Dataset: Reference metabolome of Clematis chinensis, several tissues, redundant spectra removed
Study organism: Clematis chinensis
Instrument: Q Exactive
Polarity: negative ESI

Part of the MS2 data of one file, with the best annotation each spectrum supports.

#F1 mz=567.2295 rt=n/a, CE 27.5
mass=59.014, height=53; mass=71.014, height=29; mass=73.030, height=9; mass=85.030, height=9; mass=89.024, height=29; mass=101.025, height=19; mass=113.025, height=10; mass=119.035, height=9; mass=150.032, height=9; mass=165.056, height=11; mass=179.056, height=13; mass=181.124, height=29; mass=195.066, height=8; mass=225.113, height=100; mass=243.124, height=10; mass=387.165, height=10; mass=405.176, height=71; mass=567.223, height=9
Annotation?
The ion is C24H39O15-. Estimated probability 1.00.
Assigned peaks: 59.014 C2H3O2-; 71.014 C3H3O2-; 73.030 C3H5O2-; 85.030 C4H5O2-; 89.024 C3H5O3-; 101.025 C4H5O3-; 113.025 C5H5O3-; 119.035 C4H7O4-; 165.056 C9H9O3-; 179.056 C6H11O6-; 181.124 C11H17O2-; 195.066 C10H11O4-; 225.113 C12H17O4-; 243.124 C12H19O5-; 387.165 C18H27O9- (C6H12O6 lost); 405.176 C18H29O10- (C6H10O5 lost)

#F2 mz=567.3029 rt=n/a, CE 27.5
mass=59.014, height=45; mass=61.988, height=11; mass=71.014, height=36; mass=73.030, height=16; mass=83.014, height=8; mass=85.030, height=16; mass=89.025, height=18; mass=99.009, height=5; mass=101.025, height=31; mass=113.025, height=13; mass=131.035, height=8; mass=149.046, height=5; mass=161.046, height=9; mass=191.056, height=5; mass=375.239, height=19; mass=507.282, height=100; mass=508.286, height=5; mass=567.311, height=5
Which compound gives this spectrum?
The ion is C26H47O13-. Estimated probability 1.00.
Assigned peaks: 59.014 C2H3O2-; 71.014 C3H3O2-; 73.030 C3H5O2-; 83.014 C4H3O2-; 85.030 C4H5O2-; 89.025 C3H5O3-; 99.009 C4H3O3-; 101.025 C4H5O3-; 113.025 C5H5O3-; 131.035 C5H7O4-; 149.046 C5H9O5-; 161.046 C6H9O5-; 191.056 C7H11O6-; 375.239 C19H35O7- (C7H12O6 lost); 507.282 C24H43O11- (C2H4O2 lost)

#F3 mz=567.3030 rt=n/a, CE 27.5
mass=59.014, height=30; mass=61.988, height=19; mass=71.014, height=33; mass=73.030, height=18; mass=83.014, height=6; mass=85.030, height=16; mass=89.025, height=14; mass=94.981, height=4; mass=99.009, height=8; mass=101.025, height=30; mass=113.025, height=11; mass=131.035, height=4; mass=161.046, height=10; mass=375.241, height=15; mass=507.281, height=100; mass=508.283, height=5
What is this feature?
The ion is C26H47O13-. Estimated probability 1.00.
Assigned peaks: 59.014 C2H3O2-; 71.014 C3H3O2-; 73.030 C3H5O2-; 83.014 C4H3O2-; 85.030 C4H5O2-; 89.025 C3H5O3-; 99.009 C4H3O3-; 101.025 C4H5O3-; 113.025 C5H5O3-; 161.046 C6H9O5-; 375.241 C19H35O7- (C7H12O6 lost); 507.281 C24H43O11- (C2H4O2 lost)

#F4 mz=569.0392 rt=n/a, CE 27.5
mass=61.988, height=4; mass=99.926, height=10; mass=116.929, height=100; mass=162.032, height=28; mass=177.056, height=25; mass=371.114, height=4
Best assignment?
No confident match or formula.

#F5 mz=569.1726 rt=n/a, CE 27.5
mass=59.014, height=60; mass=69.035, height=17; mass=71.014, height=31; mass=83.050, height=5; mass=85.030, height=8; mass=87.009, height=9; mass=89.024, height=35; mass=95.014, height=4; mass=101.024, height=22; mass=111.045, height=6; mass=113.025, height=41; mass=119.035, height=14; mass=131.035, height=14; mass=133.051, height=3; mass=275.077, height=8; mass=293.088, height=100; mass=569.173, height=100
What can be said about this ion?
C22H33O17-; most likely C22H34O17 as [M-H]-. No structure assigned. Estimated probability 0.87.
Assigned peaks: 59.014 C2H3O2-; 69.035 C4H5O-; 71.014 C3H3O2-; 83.050 C5H7O-; 85.030 C4H5O2-; 87.009 C3H3O3-; 89.024 C3H5O3-; 101.024 C4H5O3-; 111.045 C6H7O2-; 113.025 C5H5O3-; 119.035 C4H7O4-; 131.035 C5H7O4-; 275.077 C11H15O8-; 293.088 C11H17O9-; 569.173 C22H33O17- (precursor)

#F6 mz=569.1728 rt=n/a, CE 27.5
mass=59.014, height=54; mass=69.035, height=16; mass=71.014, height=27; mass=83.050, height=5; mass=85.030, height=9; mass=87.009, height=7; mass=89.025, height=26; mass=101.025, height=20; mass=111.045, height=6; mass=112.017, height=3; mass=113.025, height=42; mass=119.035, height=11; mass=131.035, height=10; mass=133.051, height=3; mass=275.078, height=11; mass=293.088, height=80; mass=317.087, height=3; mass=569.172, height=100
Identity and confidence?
C22H33O17-; most likely C22H34O17 as [M-H]-. No structure assigned. Estimated probability 0.87.
Assigned peaks: 59.014 C2H3O2-; 69.035 C4H5O-; 71.014 C3H3O2-; 83.050 C5H7O-; 85.030 C4H5O2-; 87.009 C3H3O3-; 89.025 C3H5O3-; 101.025 C4H5O3-; 111.045 C6H7O2-; 113.025 C5H5O3-; 119.035 C4H7O4-; 131.035 C5H7O4-; 133.051 C5H9O4-; 275.078 C11H15O8-; 293.088 C11H17O9-; 569.172 C22H33O17- (precursor)

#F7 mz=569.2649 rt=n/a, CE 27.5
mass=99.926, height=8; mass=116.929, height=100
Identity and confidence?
No confident match or formula.

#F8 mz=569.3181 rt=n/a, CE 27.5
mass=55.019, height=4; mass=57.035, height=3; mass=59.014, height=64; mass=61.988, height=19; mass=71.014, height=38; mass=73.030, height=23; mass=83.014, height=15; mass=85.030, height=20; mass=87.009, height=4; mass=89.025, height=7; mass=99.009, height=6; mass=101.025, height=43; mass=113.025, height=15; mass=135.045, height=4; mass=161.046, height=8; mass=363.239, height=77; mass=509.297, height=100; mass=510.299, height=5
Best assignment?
The ion is C26H49O13-. Estimated probability 1.00.
Assigned peaks: 55.019 C3H3O-; 59.014 C2H3O2-; 71.014 C3H3O2-; 73.030 C3H5O2-; 83.014 C4H3O2-; 85.030 C4H5O2-; 87.009 C3H3O3-; 89.025 C3H5O3-; 99.009 C4H3O3-; 101.025 C4H5O3-; 113.025 C5H5O3-; 161.046 C6H9O5-; 363.239 C18H35O7-; 509.297 C24H45O11- (C2H4O2 lost)

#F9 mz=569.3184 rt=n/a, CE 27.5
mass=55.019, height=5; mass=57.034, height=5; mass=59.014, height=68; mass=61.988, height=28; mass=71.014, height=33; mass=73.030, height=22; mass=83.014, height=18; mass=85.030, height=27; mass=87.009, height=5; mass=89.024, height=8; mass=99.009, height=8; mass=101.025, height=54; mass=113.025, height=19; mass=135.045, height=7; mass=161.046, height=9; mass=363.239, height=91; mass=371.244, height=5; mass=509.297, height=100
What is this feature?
The ion is C26H49O13-. Estimated probability 1.00.
Assigned peaks: 55.019 C3H3O-; 57.034 C3H5O-; 59.014 C2H3O2-; 71.014 C3H3O2-; 73.030 C3H5O2-; 83.014 C4H3O2-; 85.030 C4H5O2-; 87.009 C3H3O3-; 89.024 C3H5O3-; 99.009 C4H3O3-; 101.025 C4H5O3-; 113.025 C5H5O3-; 135.045 C8H7O2-; 161.046 C6H9O5-; 363.239 C18H35O7-; 371.244 C20H35O6- (C6H14O7 lost); 509.297 C24H45O11- (C2H4O2 lost)

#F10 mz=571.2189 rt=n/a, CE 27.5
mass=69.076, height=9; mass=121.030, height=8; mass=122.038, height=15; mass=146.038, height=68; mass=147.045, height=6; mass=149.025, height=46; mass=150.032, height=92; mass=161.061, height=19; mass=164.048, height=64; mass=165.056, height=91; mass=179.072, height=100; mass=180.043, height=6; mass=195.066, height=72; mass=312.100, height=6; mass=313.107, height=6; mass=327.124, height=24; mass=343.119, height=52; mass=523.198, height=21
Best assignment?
C30H35O11-; most likely C30H36O11 as [M-H]-. No structure assigned. Estimated probability 0.99.
Assigned peaks: 121.030 C7H5O2-; 122.038 C7H6O2-•; 146.038 C9H6O2-•; 147.045 C9H7O2-; 149.025 C8H5O3-; 150.032 C8H6O3-•; 161.061 C10H9O2-; 164.048 C9H8O3-•; 165.056 C9H9O3-; 179.072 C10H11O3-; 195.066 C10H11O4-; 327.124 C19H19O5-; 343.119 C19H19O6-; 523.198 C29H31O9- (CH4O2 lost)

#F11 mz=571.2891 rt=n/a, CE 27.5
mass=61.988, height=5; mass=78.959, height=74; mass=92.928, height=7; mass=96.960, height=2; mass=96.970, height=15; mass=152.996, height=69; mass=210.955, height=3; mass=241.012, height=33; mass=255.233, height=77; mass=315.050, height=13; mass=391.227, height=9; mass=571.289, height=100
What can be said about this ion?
Fragments are those of a lysophosphatidylinositol. Mass fits LPI 16:0, C25H49O12P, as [M-H]-.
Assigned peaks: 78.959 O3P-; 96.970 H2O4P-; 152.996 C3H6O5P-; 241.012 C6H10O8P-; 255.233 C16H31O2-; 315.050 C9H16O10P-; 391.227 C19H36O6P- (C6H12O6 lost); 571.289 C25H48O12P- (precursor)

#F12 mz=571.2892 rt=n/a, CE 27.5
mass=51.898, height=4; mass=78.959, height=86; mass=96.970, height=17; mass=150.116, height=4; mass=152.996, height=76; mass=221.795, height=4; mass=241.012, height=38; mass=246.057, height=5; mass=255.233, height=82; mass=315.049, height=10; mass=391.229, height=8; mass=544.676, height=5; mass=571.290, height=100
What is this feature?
Level 3: LPI 16:0 | C25H49O12P | [M-H]-.
Assigned peaks: 78.959 O3P-; 96.970 H2O4P-; 152.996 C3H6O5P-; 241.012 C6H10O8P-; 255.233 C16H31O2-; 315.049 C9H16O10P-; 571.290 C25H48O12P- (precursor)

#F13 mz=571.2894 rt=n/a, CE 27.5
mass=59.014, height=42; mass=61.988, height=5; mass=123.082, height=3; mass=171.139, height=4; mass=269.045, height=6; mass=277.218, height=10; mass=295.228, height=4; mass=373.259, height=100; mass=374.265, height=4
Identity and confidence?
Not annotated.

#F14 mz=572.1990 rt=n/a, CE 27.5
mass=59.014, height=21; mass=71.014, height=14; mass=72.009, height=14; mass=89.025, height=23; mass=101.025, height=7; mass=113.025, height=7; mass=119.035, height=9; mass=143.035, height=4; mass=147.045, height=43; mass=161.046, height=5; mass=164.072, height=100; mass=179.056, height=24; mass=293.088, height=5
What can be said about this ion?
Formula only (level 4): ion C25H34NO14-; adduct uncertain.
Assigned peaks: 59.014 C2H3O2-; 71.014 C3H3O2-; 72.009 C2H2NO2-; 89.025 C3H5O3-; 101.025 C4H5O3-; 113.025 C5H5O3-; 119.035 C4H7O4-; 143.035 C6H7O4-; 147.045 C9H7O2-; 161.046 C6H9O5-; 164.072 C9H10NO2-; 179.056 C6H11O6-; 293.088 C11H17O9-

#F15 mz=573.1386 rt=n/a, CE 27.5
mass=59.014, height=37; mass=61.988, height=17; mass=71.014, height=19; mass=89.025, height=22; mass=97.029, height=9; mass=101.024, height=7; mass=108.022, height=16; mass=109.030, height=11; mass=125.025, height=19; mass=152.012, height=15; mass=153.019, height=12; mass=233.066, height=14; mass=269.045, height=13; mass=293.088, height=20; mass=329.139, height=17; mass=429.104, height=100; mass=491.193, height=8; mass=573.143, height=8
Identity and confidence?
The ion is C25H30ClO13-. Estimated probability 0.91.
Assigned peaks: 59.014 C2H3O2-; 71.014 C3H3O2-; 89.025 C3H5O3-; 97.029 C5H5O2-; 101.024 C4H5O3-; 108.022 C6H4O2-•; 109.030 C6H5O2-; 125.025 C6H5O3-; 152.012 C7H4O4-•; 153.019 C7H5O4-; 233.066 C9H13O7-; 269.045 C15H9O5-; 293.088 C11H17O9-; 429.104 C18H21O12- (C7H9ClO lost); 573.143 C25H30ClO13- (precursor)

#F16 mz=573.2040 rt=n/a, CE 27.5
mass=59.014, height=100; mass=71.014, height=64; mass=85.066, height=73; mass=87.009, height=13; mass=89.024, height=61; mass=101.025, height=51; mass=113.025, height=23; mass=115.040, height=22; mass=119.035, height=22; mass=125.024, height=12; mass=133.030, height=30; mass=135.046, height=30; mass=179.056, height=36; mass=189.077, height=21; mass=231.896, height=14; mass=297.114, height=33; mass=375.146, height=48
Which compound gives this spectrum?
Ion formula probably C22H37O17-. Estimated probability 0.81.
Assigned peaks: 59.014 C2H3O2-; 71.014 C3H3O2-; 85.066 C5H9O-; 87.009 C3H3O3-; 89.024 C3H5O3-; 101.025 C4H5O3-; 113.025 C5H5O3-; 115.040 C5H7O3-; 119.035 C4H7O4-; 125.024 C6H5O3-; 133.030 C8H5O2-; 135.046 C8H7O2-; 179.056 C6H11O6-; 189.077 C8H13O5-; 297.114 C18H17O4-; 375.146 C20H23O7- (C2H14O10 lost)

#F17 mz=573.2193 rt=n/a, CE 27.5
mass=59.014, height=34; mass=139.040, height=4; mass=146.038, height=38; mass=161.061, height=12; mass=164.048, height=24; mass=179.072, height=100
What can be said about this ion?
The ion is C26H37O14-. Estimated probability 0.99.
Assigned peaks: 59.014 C2H3O2-; 139.040 C7H7O3-; 146.038 C9H6O2-•; 161.061 C10H9O2-; 164.048 C9H8O3-•; 179.072 C10H11O3-

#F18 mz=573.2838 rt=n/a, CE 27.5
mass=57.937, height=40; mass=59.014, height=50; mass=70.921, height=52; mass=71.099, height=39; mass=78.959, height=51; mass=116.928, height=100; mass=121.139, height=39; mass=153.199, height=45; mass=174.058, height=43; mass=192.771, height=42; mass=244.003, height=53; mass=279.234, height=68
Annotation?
Unassigned.

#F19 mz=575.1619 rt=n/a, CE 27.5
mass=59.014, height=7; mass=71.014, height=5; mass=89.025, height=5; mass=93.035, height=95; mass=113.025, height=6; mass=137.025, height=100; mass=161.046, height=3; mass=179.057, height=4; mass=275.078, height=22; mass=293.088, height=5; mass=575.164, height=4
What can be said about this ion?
C24H31O16-; most likely C24H32O16 as [M-H]-. No structure assigned. Estimated probability 0.92.
Assigned peaks: 59.014 C2H3O2-; 71.014 C3H3O2-; 89.025 C3H5O3-; 93.035 C6H5O-; 113.025 C5H5O3-; 137.025 C7H5O3-; 179.057 C6H11O6-; 275.078 C11H15O8-; 293.088 C11H17O9-; 575.164 C24H31O16- (precursor)

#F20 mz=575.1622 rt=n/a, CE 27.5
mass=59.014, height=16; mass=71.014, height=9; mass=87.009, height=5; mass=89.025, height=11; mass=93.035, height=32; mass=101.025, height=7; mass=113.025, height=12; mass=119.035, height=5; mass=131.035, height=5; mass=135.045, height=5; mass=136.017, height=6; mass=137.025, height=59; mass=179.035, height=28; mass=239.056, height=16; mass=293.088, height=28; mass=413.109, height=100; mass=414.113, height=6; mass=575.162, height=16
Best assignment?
C24H31O16-; most likely C24H32O16 as [M-H]-. No structure assigned. Estimated probability 0.97.
Assigned peaks: 59.014 C2H3O2-; 71.014 C3H3O2-; 87.009 C3H3O3-; 89.025 C3H5O3-; 93.035 C6H5O-; 101.025 C4H5O3-; 113.025 C5H5O3-; 119.035 C4H7O4-; 131.035 C5H7O4-; 135.045 C8H7O2-; 137.025 C7H5O3-; 179.035 C9H7O4-; 239.056 C11H11O6-; 293.088 C11H17O9-; 413.109 C18H21O11- (C6H10O5 lost); 575.162 C24H31O16- (precursor)

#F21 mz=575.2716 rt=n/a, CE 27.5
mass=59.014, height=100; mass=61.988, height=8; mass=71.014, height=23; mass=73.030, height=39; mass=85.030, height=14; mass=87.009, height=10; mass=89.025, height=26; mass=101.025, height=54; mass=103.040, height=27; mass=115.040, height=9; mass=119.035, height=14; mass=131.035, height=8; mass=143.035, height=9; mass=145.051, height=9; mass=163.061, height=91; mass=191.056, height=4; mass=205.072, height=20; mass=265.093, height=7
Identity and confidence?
The ion is C27H43O13-. Estimated probability 0.93.
Assigned peaks: 59.014 C2H3O2-; 71.014 C3H3O2-; 73.030 C3H5O2-; 85.030 C4H5O2-; 87.009 C3H3O3-; 89.025 C3H5O3-; 101.025 C4H5O3-; 103.040 C4H7O3-; 115.040 C5H7O3-; 119.035 C4H7O4-; 131.035 C5H7O4-; 143.035 C6H7O4-; 145.051 C6H9O4-; 163.061 C6H11O5-; 191.056 C7H11O6-; 205.072 C8H13O6-; 265.093 C10H17O8-

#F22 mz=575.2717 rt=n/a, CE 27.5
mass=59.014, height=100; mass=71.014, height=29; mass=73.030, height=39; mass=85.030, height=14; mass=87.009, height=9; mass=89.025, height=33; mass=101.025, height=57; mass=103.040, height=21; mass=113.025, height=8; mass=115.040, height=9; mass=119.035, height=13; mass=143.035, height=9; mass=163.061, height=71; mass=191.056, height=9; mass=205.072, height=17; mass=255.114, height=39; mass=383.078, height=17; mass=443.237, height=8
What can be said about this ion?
The ion is C27H43O13-. Estimated probability 0.93.
Assigned peaks: 59.014 C2H3O2-; 71.014 C3H3O2-; 73.030 C3H5O2-; 85.030 C4H5O2-; 87.009 C3H3O3-; 89.025 C3H5O3-; 101.025 C4H5O3-; 103.040 C4H7O3-; 113.025 C5H5O3-; 115.040 C5H7O3-; 119.035 C4H7O4-; 143.035 C6H7O4-; 163.061 C6H11O5-; 191.056 C7H11O6-; 205.072 C8H13O6-

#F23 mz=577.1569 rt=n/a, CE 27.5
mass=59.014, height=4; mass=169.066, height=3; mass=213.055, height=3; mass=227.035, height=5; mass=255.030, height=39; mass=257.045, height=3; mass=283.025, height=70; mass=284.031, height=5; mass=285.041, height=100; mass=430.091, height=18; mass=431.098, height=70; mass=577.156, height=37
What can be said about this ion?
Neutral formula C27H30O14 ([M-H]-); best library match Kaempferitrin, SMILES CC1OC(Oc2cc(O)c3c(=O)c(OC4OC(C)C(O)C(O)C4O)c(-c4ccc(O)cc4)oc3c2)C(O)C(O)C1O. Isomers are not excluded. Belongs to Phenylpropanoids and polyketides > Flavonoids.
Assigned peaks: 169.066 C12H9O-; 213.055 C13H9O3-; 227.035 C13H7O4-; 257.045 C14H9O5-; 285.041 C15H9O6-; 430.091 C21H18O10-•; 431.098 C21H19O10- (C6H10O4 lost); 577.156 C27H29O14- (precursor)

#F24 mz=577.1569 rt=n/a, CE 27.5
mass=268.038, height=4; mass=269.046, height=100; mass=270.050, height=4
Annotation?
Rhoifolin, C27H30O14, [M-H]-, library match (level 2). SMILES C1(Oc2cc(O)c3c(=O)cc(-c4ccc(O)cc4)oc3c2)OC(CO)C(O)C(O)C1OC1OC(C)C(O)C(O)C1O The spectrum does not separate it from CC1OC(OC2OC(COc3cc(O)c4c(=O)cc(-c5ccc(O)cc5)oc4c3)C(O)C(O)C2O)C(O)C(O)C1O. (Phenylpropanoids and polyketides / Flavonoids).
Assigned peaks: 269.046 C15H9O5-

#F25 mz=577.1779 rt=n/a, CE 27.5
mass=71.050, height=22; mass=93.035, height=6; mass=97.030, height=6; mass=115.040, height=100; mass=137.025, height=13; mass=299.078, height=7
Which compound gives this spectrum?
Ion formula probably C24H33O16-. Estimated probability 0.74.
Assigned peaks: 71.050 C4H7O-; 93.035 C6H5O-; 97.030 C5H5O2-; 115.040 C5H7O3-; 137.025 C7H5O3-; 299.078 C13H15O8-

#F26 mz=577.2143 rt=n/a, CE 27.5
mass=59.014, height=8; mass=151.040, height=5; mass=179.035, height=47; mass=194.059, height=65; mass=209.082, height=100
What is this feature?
The ion is C25H37O15-. Class: Organooxygen compounds. Estimated probability 0.94.
Assigned peaks: 59.014 C2H3O2-; 151.040 C8H7O3-; 179.035 C9H7O4-; 194.059 C10H10O4-•; 209.082 C11H13O4-

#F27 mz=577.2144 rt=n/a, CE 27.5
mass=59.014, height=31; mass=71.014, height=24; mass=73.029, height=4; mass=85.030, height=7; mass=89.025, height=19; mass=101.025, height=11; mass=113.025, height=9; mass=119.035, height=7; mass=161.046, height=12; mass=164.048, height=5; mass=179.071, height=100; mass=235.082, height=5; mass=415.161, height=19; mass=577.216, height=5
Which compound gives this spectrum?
The ion is C25H37O15-. Estimated probability 0.97.
Assigned peaks: 59.014 C2H3O2-; 71.014 C3H3O2-; 85.030 C4H5O2-; 89.025 C3H5O3-; 101.025 C4H5O3-; 113.025 C5H5O3-; 119.035 C4H7O4-; 161.046 C6H9O5-; 179.071 C10H11O3-; 235.082 C9H15O7-; 415.161 C19H27O10- (C6H10O5 lost); 577.216 C25H37O15- (precursor)

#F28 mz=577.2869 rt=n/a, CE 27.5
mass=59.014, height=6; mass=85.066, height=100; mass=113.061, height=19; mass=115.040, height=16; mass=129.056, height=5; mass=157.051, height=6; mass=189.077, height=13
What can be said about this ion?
Ion formula probably C27H45O13-. Estimated probability 0.61.
Assigned peaks: 59.014 C2H3O2-; 85.066 C5H9O-; 113.061 C6H9O2-; 115.040 C5H7O3-; 129.056 C6H9O3-; 157.051 C7H9O4-; 189.077 C8H13O5-

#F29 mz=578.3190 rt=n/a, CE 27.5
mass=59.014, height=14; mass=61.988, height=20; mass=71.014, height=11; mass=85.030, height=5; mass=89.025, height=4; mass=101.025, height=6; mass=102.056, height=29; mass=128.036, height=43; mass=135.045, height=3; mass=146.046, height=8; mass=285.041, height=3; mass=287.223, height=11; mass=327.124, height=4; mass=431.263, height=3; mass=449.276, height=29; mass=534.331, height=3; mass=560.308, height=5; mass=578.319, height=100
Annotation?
The ion is C27H48NO12-. Estimated probability 0.99.
Assigned peaks: 59.014 C2H3O2-; 71.014 C3H3O2-; 85.030 C4H5O2-; 89.025 C3H5O3-; 101.025 C4H5O3-; 102.056 C4H8NO2-; 128.036 C5H6NO3-; 135.045 C8H7O2-; 146.046 C5H8NO4-; 285.041 C15H9O6-; 287.223 C16H31O4-; 449.276 C22H41O9- (C5H7NO3 lost); 534.331 C26H48NO10- (CO2 lost); 560.308 C27H46NO11- (H2O lost); 578.319 C27H48NO12- (precursor)
